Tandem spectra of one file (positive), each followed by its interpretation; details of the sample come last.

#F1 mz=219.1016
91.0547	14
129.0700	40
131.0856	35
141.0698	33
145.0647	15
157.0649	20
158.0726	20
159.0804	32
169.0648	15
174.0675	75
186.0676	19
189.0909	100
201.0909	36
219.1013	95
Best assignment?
Peaks explained: 201.0909 C13H13O2+, 189.0909 C12H13O2+, 129.0700 C10H9+. The ion is C13H15O3+. (p = 1.00). Energy setting: 27.5.

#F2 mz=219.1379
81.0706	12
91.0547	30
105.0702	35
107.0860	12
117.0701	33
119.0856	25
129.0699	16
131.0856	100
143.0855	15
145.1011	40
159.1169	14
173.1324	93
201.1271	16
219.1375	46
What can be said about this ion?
Fragments: 173.1324 C13H17+, 145.1011 C11H13+, 131.0856 C10H11+. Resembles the [M+H]+ spectrum of Dehydrocostus lactone (C=C1C(=O)OC2C1CCC(=C)C1CCC(=C)C12, m/z 231.1380); the precursor differs by -C. (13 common, 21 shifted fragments) Ion C14H19O2+, neutral C14H18O2. The scaffold is a hypothesis. Energy setting: 27.5.

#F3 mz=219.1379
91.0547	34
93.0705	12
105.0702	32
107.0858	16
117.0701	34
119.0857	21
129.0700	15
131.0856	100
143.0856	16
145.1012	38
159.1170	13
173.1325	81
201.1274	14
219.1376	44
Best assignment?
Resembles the [M+H]+ spectrum of Dehydrocostus lactone (C=C1C(=O)OC2C1CCC(=C)C1CCC(=C)C12, m/z 231.1380); the precursor differs by -C. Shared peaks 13, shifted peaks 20. Likely C14H18O2, observed as [M+H]+. Treat the relationship as a lead only. Energy setting: 27.5.

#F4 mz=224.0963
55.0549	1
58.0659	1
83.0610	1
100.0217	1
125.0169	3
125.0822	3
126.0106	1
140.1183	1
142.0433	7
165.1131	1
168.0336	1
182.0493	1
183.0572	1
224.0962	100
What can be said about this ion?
Fragments: 168.0336 C5H6N5S+, 142.0433 C5H8N3S+, 125.0822 C5H9N4+, 125.0169 C5H5N2S+. Ion C9H14N5S+, likely [M+H]+ of C9H13N5S; structure open. (p = 0.94). Energy setting: 27.5.
Structure candidates for C9H13N5S [M+H]+, most likely first: 2,6-bis(prop-2-enylamino)-1H-1,3,5-triazine-4-thione, C=CCNc1nc(=S)nc(NCC=C)[nH]1, p=0.15 | other, p=0.85

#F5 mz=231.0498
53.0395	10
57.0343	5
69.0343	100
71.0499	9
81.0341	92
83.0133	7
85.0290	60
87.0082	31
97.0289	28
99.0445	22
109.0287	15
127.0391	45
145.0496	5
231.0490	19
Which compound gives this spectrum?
The ion is C9H11O7+. (p = 0.99). Energy setting: 27.5.
Structure candidates, most likely first: O=C(O)CC(=O)OCC1OC(O)C(O)C(O)C1O as [M+H-2H2O]+, p=0.44 | O=C1CC(=O)OC2C(O)C(O)OC(CO1)C2O as [M+H-H2O]+, p=0.05 | other, p=0.51

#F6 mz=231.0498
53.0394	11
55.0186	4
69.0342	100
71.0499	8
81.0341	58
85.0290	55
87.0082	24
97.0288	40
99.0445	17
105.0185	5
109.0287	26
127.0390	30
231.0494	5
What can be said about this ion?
The ion is C9H11O7+. (p = 0.99). Energy setting: 27.5.
Structure candidates, most likely first: O=C(O)CC(=O)OCC1OC(O)C(O)C(O)C1O as [M+H-2H2O]+, p=0.44 | O=C1CC(=O)OC2C(O)C(O)OC(CO1)C2O as [M+H-H2O]+, p=0.05 | other, p=0.51

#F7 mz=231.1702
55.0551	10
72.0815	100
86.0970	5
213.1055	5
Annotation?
Ion C11H23N2O3+, likely [M+H]+ of C11H22N2O3; structure open. Likely class: Carboxylic acids and derivatives. (p = 1.00). Energy setting: 27.5.
Structure candidates for C11H22N2O3 [M+H]+, most likely first: Valylleucine, CC(C)CC(NC(=O)C(N)C(C)C)C(=O)O, p=0.08 | ValylIsoleucine, CCC(C)C(NC(=O)C(N)C(C)C)C(=O)O, p=0.05 | other, p=0.87

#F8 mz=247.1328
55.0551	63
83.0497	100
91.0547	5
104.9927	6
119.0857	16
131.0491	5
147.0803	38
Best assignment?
Main product ions: 147.0803 C10H11O+, 131.0491 C9H7O+, 119.0857 C9H11+, 91.0547 C7H7+, 83.0497 C5H7O+, 55.0551 C4H7+. The ion is C15H19O3+. (p = 1.00). Energy setting: 27.5.
Structure candidates for C15H20O4 [M+H-H2O]+, most likely first: CC=C(C)C(=O)OCC(C)(O)c1ccc(C)cc1O, p=0.10 | other, p=0.90

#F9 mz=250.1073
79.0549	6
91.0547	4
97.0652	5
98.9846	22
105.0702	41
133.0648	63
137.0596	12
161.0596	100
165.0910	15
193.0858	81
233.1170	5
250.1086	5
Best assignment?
Assigned ions: 193.0858 C11H13O3+, 161.0596 C10H9O2+, 133.0648 C9H9O+. The ion is C13H16NO4+. (p = 0.99). Energy setting: 27.5.

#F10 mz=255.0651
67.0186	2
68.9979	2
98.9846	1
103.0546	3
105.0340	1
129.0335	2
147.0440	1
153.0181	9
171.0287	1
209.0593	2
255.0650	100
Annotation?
Neutral formula C15H10O4 ([M+H]+); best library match Chrysin, SMILES O=c1cc(-c2ccccc2)oc2cc(O)cc(O)c12. Compound class: Phenylpropanoids and polyketides / Flavonoids. Energy setting: 27.5.

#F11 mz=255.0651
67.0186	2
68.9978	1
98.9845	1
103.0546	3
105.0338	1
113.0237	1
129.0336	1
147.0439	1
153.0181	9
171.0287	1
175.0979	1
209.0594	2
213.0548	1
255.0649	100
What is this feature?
Peaks explained: 153.0181 C7H5O4+, 103.0546 C8H7+. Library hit: Chrysin; C15H10O4; [M+H]+; O=c1cc(-c2ccccc2)oc2cc(O)cc(O)c12. (Phenylpropanoids and polyketides > Flavonoids). Energy setting: 27.5.

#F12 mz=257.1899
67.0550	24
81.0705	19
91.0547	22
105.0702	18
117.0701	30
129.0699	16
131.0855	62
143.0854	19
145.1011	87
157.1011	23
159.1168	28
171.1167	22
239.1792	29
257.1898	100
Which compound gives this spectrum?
Main product ions: 239.1792 C18H23+, 145.1011 C11H13+, 131.0855 C10H11+, 117.0701 C9H9+. The ion is C18H25O+. (p = 1.00). Energy setting: 27.5.

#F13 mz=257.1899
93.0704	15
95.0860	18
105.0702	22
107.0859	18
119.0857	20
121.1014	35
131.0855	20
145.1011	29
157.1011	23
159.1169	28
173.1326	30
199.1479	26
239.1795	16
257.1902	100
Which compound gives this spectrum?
The ion is C18H25O+. Likely class: Prenol lipids. (p = 1.00). Energy setting: 27.5.

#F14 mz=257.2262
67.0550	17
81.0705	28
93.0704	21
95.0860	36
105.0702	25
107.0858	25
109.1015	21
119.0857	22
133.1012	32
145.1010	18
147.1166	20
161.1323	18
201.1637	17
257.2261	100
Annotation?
The ion is C19H29+. (p = 1.00). Energy setting: 27.5.

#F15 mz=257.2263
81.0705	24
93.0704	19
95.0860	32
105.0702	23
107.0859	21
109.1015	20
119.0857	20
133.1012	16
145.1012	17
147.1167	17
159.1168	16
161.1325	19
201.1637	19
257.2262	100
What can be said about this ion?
The ion is C19H29+. (p = 1.00). Energy setting: 27.5.

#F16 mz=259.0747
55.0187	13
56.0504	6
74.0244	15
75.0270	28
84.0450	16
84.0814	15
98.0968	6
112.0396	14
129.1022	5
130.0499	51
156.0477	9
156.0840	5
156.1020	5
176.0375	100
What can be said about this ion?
The ion is C10H15N2O4S+. (p = 0.91). Energy setting: 27.5.

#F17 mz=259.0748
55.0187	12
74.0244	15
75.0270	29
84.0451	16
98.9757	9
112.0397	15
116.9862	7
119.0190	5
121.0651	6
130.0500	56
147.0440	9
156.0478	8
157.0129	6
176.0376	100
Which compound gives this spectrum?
The ion is C10H15N2O4S+. (p = 0.91). Energy setting: 27.5.

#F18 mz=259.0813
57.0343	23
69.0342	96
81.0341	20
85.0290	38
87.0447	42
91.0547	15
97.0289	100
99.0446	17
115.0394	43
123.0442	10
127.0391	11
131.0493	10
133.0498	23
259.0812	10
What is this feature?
Fragments: 115.0394 C5H7O3+, 97.0289 C5H5O2+, 69.0342 C4H5O+. The ion is C11H15O7+. (p = 1.00). Energy setting: 27.5.

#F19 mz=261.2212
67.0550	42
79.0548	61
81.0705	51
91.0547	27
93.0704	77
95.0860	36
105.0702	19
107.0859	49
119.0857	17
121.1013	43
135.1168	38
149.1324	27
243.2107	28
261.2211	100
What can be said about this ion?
The ion is C18H29O+. (p = 1.00). Energy setting: 27.5.

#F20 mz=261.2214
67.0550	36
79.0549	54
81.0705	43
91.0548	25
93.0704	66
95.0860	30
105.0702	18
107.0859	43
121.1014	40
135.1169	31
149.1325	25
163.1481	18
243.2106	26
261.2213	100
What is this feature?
Assigned ions: 121.1014 C9H13+, 107.0859 C8H11+, 93.0704 C7H9+, 81.0705 C6H9+, 79.0549 C6H7+, 67.0550 C5H7+. The ion is C18H29O+. (p = 1.00). Energy setting: 27.5.

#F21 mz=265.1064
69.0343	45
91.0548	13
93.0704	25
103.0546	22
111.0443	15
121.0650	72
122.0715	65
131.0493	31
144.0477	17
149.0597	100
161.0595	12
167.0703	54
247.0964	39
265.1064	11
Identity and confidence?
Peaks explained: 167.0703 C9H11O3+, 149.0597 C9H9O2+, 121.0650 C8H9O+, 69.0343 C4H5O+. The ion is C14H17O5+. (p = 1.00). Energy setting: 27.5.

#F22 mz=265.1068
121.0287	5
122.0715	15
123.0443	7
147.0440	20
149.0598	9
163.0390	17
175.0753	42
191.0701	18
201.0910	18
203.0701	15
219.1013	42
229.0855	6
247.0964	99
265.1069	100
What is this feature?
Fragments: 247.0964 C14H15O4+, 175.0753 C11H11O2+. Ion C14H17O5+, likely [M+H]+ of C14H16O5; structure open. (p = 0.94). Energy setting: 27.5.

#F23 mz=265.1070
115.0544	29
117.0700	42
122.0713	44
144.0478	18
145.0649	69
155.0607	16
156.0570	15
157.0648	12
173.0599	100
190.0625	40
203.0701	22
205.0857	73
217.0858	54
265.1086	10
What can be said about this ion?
Peaks explained: 205.0857 C12H13O3+, 173.0599 C11H9O2+. The ion is C14H17O5+. (p = 1.00). Energy setting: 27.5.

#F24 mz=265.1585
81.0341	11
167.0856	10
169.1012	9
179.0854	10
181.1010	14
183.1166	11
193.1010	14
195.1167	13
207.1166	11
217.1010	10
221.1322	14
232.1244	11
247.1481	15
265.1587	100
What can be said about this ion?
The ion is C19H21O+. (p = 1.00). Energy setting: 27.5.

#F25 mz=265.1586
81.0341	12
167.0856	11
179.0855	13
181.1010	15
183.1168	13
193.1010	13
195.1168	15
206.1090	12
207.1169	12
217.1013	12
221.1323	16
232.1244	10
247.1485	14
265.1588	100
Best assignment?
The ion is C19H21O+. (p = 1.00). Energy setting: 27.5.

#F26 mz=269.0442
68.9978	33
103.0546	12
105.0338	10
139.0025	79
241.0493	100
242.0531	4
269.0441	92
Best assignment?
Ion C15H9O5+, likely [M+H]+ of C15H8O5; structure open. (p = 0.95). Energy setting: 27.5.
Structure candidates for C15H8O5 [M+H]+, most likely first: 7-hydroxy-2-phenylchromene-4,5,6-trione, O=C1C(=O)c2c(oc(-c3ccccc3)cc2=O)C=C1O, p=0.10 | O=C1C=C(O)c2c(oc(-c3ccccc3)cc2=O)C1=O (in silico), p=0.10 | other, p=0.80

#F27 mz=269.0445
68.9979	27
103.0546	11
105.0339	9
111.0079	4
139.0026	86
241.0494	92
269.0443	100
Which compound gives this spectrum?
Assigned ions: 241.0494 C14H9O4+, 111.0079 C5H3O3+, 105.0339 C7H5O+, 68.9979 C3HO2+. Ion C15H9O5+, likely [M+H]+ of C15H8O5; structure open. (p = 0.95). Energy setting: 27.5.
Structure candidates for C15H8O5 [M+H]+, most likely first: 7-hydroxy-2-phenylchromene-4,5,6-trione, O=C1C(=O)c2c(oc(-c3ccccc3)cc2=O)C=C1O, p=0.10 | O=C1C=C(O)c2c(oc(-c3ccccc3)cc2=O)C1=O (in silico), p=0.10 | other, p=0.80

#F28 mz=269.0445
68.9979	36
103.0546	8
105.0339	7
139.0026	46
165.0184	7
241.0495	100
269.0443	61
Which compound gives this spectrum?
Ion C15H9O5+, likely [M+H]+ of C15H8O5; structure open. (p = 0.95). Energy setting: 27.5.
Structure candidates for C15H8O5 [M+H]+, most likely first: 7-hydroxy-2-phenylchromene-4,5,6-trione, O=C1C(=O)c2c(oc(-c3ccccc3)cc2=O)C=C1O, p=0.10 | O=C1C=C(O)c2c(oc(-c3ccccc3)cc2=O)C1=O (in silico), p=0.10 | other, p=0.80

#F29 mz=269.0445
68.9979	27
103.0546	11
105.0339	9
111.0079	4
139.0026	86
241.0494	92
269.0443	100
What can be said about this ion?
Fragment formulas: 241.0494 C14H9O4+, 111.0079 C5H3O3+, 105.0339 C7H5O+, 68.9979 C3HO2+. Ion C15H9O5+, likely [M+H]+ of C15H8O5; structure open. (p = 0.95). Energy setting: 27.5.
Structure candidates for C15H8O5 [M+H]+, most likely first: 7-hydroxy-2-phenylchromene-4,5,6-trione, O=C1C(=O)c2c(oc(-c3ccccc3)cc2=O)C=C1O, p=0.10 | O=C1C=C(O)c2c(oc(-c3ccccc3)cc2=O)C1=O (in silico), p=0.10 | other, p=0.80

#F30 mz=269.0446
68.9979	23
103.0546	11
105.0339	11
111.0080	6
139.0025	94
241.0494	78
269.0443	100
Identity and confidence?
Ion C15H9O5+, likely [M+H]+ of C15H8O5; structure open. (p = 0.95). Energy setting: 27.5.
Structure candidates for C15H8O5 [M+H]+, most likely first: 7-hydroxy-2-phenylchromene-4,5,6-trione, O=C1C(=O)c2c(oc(-c3ccccc3)cc2=O)C=C1O, p=0.10 | O=C1C=C(O)c2c(oc(-c3ccccc3)cc2=O)C1=O (in silico), p=0.10 | other, p=0.80

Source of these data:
Source given for the study: Scutellaria barbata
Instrument: Q Exactive
Project: Reference metabolome of Scutellaria barbata, several tissues, redundant spectra removed
